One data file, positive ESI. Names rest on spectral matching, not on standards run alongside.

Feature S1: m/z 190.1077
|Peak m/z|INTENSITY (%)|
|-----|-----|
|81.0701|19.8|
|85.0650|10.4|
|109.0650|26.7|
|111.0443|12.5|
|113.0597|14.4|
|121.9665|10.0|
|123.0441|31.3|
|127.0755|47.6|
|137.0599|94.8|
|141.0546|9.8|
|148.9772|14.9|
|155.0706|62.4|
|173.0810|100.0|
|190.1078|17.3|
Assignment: Composition C8H16NO4+; not identified further. RT 1.2 min.
Peak formulas, by exact mass: 81.0701 C6H9+; 85.0650 C5H9O+; 109.0650 C7H9O+; 111.0443 C6H7O2+; 113.0597 C6H9O2+; 123.0441 C7H7O2+; 127.0755 C7H11O2+; 137.0599 C8H9O2+; 141.0546 C7H9O3+; 155.0706 C8H11O3+; 173.0810 C8H13O4+; 190.1078 precursor

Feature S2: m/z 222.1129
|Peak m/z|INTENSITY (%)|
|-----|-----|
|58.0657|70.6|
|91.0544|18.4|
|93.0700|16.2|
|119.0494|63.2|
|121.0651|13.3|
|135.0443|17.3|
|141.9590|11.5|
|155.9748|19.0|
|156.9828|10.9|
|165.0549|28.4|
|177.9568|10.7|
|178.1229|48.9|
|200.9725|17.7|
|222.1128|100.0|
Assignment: Composition C12H16NO3+; not identified further. RT 1.2 min.
Peak formulas, by exact mass: 58.0657 C3H8N+; 91.0544 C7H7+; 93.0700 C7H9+; 119.0494 C8H7O+; 121.0651 C8H9O+; 135.0443 C8H7O2+; 165.0549 C9H9O3+; 178.1229 C11H16NO+; 222.1128 precursor

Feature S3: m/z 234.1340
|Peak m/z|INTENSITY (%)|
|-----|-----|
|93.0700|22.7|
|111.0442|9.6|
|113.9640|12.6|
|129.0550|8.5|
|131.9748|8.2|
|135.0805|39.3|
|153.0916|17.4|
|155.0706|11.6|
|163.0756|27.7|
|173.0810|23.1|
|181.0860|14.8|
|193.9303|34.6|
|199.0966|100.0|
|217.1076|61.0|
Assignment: Likely formula C10H16O5 ([M+NH4]+, ion C10H20NO5+). RT 1.0 min.
Peak formulas, by exact mass: 93.0700 C7H9+; 111.0442 C6H7O2+; 129.0550 C6H9O3+; 135.0805 C9H11O+; 153.0916 C9H13O2+; 155.0706 C8H11O3+; 163.0756 C10H11O2+; 173.0810 C8H13O4+; 181.0860 C10H13O3+; 199.0966 C10H15O4+; 217.1076 C10H17O5+

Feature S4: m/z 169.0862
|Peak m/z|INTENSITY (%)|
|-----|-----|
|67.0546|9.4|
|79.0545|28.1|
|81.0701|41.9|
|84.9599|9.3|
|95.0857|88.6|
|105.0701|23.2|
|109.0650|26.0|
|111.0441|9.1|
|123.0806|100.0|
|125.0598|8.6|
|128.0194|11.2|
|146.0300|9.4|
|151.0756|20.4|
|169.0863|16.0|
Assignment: Composition C9H13O3+; not identified further. RT 1.6 min.
Peak formulas, by exact mass: 67.0546 C5H7+; 79.0545 C6H7+; 81.0701 C6H9+; 95.0857 C7H11+; 105.0701 C8H9+; 109.0650 C7H9O+; 111.0441 C6H7O2+; 123.0806 C8H11O+; 125.0598 C7H9O2+; 151.0756 C9H11O2+; 169.0863 precursor

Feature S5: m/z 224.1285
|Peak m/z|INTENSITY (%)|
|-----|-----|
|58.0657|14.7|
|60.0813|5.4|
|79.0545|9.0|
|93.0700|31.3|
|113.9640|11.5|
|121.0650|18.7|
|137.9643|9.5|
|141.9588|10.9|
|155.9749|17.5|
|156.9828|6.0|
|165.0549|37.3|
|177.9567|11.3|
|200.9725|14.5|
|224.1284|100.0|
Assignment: Composition C12H18NO3+; not identified further. RT 1.5 min.
Peak formulas, by exact mass: 58.0657 C3H8N+; 60.0813 C3H10N+; 79.0545 C6H7+; 93.0700 C7H9+; 121.0650 C8H9O+; 165.0549 C9H9O3+; 224.1284 precursor

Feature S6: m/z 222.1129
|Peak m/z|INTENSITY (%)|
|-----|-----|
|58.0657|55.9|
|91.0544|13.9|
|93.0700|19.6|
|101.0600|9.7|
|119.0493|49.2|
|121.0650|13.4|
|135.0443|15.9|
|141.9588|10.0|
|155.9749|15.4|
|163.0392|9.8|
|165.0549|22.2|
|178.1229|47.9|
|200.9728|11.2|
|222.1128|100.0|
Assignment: Composition C12H16NO3+; not identified further. RT 1.1 min.
Peak formulas, by exact mass: 58.0657 C3H8N+; 91.0544 C7H7+; 93.0700 C7H9+; 101.0600 C5H9O2+; 119.0493 C8H7O+; 121.0650 C8H9O+; 135.0443 C8H7O2+; 163.0392 C9H7O3+; 165.0549 C9H9O3+; 178.1229 C11H16NO+; 222.1128 precursor

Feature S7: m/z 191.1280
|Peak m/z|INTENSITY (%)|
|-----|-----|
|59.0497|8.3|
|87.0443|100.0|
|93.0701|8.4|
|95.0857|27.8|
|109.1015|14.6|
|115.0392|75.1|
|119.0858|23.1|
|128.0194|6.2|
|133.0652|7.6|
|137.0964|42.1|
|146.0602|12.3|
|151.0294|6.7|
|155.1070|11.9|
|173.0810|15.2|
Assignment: Likely formula C9H18O4 ([M+H]+, ion C9H19O4+). RT 1.6 min.
Peak formulas, by exact mass: 59.0497 C3H7O+; 87.0443 C4H7O2+; 93.0701 C7H9+; 95.0857 C7H11+; 109.1015 C8H13+; 119.0858 C9H11+; 137.0964 C9H13O+; 155.1070 C9H15O2+

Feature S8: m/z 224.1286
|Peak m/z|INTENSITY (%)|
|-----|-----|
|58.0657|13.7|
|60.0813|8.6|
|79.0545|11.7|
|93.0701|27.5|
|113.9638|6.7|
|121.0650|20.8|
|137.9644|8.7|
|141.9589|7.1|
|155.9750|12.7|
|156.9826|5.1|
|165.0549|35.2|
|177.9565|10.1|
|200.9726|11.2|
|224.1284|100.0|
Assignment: Composition C12H18NO3+; not identified further. RT 1.7 min.
Peak formulas, by exact mass: 58.0657 C3H8N+; 60.0813 C3H10N+; 79.0545 C6H7+; 93.0701 C7H9+; 121.0650 C8H9O+; 165.0549 C9H9O3+; 224.1284 precursor

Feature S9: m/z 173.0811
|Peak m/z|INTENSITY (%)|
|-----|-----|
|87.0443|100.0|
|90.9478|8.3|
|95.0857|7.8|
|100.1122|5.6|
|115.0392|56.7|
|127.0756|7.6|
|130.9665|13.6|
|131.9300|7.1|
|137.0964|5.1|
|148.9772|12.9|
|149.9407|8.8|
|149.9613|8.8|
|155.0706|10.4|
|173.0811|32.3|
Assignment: Composition C8H13O4+; not identified further. RT 1.5 min.
Peak formulas, by exact mass: 87.0443 C4H7O2+; 95.0857 C7H11+; 115.0392 C5H7O3+; 127.0756 C7H11O2+; 155.0706 C8H11O3+; 173.0811 precursor

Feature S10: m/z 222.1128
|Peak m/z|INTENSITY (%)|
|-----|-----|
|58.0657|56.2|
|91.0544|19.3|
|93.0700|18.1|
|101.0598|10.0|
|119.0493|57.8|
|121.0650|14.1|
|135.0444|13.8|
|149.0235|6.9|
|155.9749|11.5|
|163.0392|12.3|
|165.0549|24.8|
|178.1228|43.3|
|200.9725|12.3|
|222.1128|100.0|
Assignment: Composition C12H16NO3+; not identified further. RT 1.7 min.
Peak formulas, by exact mass: 58.0657 C3H8N+; 91.0544 C7H7+; 93.0700 C7H9+; 101.0598 C5H9O2+; 119.0493 C8H7O+; 121.0650 C8H9O+; 135.0444 C8H7O2+; 149.0235 C8H5O3+; 163.0392 C9H7O3+; 165.0549 C9H9O3+; 178.1228 C11H16NO+; 222.1128 precursor

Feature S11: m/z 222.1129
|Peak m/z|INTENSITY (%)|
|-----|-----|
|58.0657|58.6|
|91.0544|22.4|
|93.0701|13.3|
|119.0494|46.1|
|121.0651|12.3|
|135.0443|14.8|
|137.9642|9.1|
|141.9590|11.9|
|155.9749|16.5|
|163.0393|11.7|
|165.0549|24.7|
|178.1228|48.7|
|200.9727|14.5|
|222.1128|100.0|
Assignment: Composition C12H16NO3+; not identified further. RT 1.5 min.
Peak formulas, by exact mass: 58.0657 C3H8N+; 91.0544 C7H7+; 93.0701 C7H9+; 119.0494 C8H7O+; 121.0651 C8H9O+; 135.0443 C8H7O2+; 163.0393 C9H7O3+; 165.0549 C9H9O3+; 178.1228 C11H16NO+; 222.1128 precursor

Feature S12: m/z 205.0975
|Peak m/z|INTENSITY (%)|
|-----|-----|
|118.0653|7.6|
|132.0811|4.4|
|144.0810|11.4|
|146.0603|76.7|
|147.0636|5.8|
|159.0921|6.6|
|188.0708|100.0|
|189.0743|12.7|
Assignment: Tryptophan, C11H12N2O2, [M+H]+, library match (level 2). SMILES NC(Cc1c[nH]c2ccccc12)C(=O)O The isomer O=C(O)CNCc1c[nH]c2ccccc12 fits about as well. RT 0.8 min.
Peak formulas, by exact mass: 118.0653 C8H8N+; 132.0811 C9H10N+; 144.0810 C10H10N+; 146.0603 C9H8NO+; 159.0921 C10H11N2+; 188.0708 C11H10NO2+

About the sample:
Sample origin: Mus musculus
Mass spectrometer: Q Exactive
Preparation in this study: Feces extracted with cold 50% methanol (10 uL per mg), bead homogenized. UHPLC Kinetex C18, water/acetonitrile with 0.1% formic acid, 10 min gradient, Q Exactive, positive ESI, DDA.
Material: serum
Method: C18 positive mode DDA Q Exactive
Study: Maternal Infant Mouse Antibiotics
Tags: antibiotics, milk
MassIVE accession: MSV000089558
